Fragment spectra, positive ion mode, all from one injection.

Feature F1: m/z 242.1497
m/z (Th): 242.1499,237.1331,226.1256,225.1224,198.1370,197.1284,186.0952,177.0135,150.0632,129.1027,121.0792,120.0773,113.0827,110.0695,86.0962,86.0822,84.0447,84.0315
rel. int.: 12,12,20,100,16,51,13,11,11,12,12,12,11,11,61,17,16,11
annotation: precursor,-,-,C11H17N2O3+ loss of NH3,-,C10H17N2O2+ loss of CH3NO,-,-,-,C6H13N2O+,-,C3H10N3O2+,-,-,C5H12N+,-,C4H6NO+,-
Tentative composition C11H20N3O3+. Class: Carboxylic acids and derivatives. It comes off at 1.1 min.

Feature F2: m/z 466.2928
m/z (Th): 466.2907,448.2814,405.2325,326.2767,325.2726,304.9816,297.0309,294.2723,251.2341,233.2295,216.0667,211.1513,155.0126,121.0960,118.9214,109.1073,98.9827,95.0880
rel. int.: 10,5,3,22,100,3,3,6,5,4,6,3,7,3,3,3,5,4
annotation: precursor,C22H43NO6P+ loss of H2O,-,-,C20H37O3+,-,-,-,-,-,-,-,-,-,-,-,-,-
Level 3: LPE 17:1 | C22H44NO7P | [M+H]+. It comes off at 4.6 min.

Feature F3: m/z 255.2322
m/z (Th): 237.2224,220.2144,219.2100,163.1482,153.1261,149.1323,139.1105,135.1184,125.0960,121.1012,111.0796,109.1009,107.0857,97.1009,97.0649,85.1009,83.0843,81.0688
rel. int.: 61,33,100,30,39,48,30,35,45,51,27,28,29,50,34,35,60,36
annotation: C16H29O+ loss of H2O,-,C16H27+ loss of 2 H2O,-,C10H17O+,-,C9H15O+,-,C8H13O+,C9H13+,C7H11O+,C8H13+,C8H11+,C7H13+,C6H9O+,C6H13+,C6H11+,C6H9+
Ion formula C16H31O2+; adduct and structure open. It comes off at 4.6 min.

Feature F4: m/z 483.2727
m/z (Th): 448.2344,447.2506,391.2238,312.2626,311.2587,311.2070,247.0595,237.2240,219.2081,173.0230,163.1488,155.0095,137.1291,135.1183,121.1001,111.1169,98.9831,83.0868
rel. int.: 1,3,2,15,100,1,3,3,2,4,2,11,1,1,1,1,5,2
annotation: -,-,-,-,C19H35O3+,-,-,-,-,-,-,C3H8O5P+,-,-,-,-,H4O4P+,-
Likely formula C22H43O9P ([M+H]+, ion C22H44O9P+). Class: Glycerophospholipids. It comes off at 4.7 min.

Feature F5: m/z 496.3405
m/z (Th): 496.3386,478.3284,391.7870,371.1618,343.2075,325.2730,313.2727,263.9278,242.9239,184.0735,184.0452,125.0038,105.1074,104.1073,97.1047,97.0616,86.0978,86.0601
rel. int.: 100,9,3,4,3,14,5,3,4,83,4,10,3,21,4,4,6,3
annotation: precursor,C24H49NO6P+ loss of H2O,-,-,-,C20H37O3+,C19H37O3+,-,-,C5H15NO4P+,-,-,-,C5H14NO+,-,-,-,-
LPC 16:0, C24H50NO7P, [M+H]+; lysophosphatidylcholine by its class-specific fragments. It comes off at 4.9 min.

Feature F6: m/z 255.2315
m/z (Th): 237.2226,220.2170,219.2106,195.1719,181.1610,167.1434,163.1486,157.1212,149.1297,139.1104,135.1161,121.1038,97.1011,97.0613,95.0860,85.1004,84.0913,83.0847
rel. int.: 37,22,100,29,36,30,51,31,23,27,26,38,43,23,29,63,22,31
annotation: C16H29O+ loss of H2O,-,C16H27+ loss of 2 H2O,-,-,C11H19O+ loss of C5H12O,-,C9H17O2+ loss of C7H14,-,C9H15O+,C10H15+,-,C7H13+,-,C7H11+,C6H13+,-,C6H11+
Ion formula C16H31O2+; adduct and structure open. It comes off at 6.1 min.

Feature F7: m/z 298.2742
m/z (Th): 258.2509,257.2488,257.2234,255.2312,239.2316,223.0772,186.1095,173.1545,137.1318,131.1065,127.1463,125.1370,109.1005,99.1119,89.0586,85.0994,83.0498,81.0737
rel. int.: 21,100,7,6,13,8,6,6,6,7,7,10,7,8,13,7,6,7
annotation: -,C16H33O2+ loss of C2H3N,-,C16H31O2+ loss of C2H5N,-,-,-,C10H21O2+,C10H17+,C7H15O2+,-,-,C8H13+,-,-,-,C5H7O+,-
Ion formula C18H36NO2+; adduct and structure open. It comes off at 6.7 min.

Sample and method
Organism listed for the study: Homo sapiens
MS platform: maXis
Setting: aerobic
Medium: reinforced clostridial medium
Method: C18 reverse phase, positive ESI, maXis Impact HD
Material: culture supernatant
Strain: Achromobacter xylosoxidans C54
Extract: SPE, 100% methanol elution
Study: HMP cultures full set
Keywords: bacteria, cultures, gut
Accession: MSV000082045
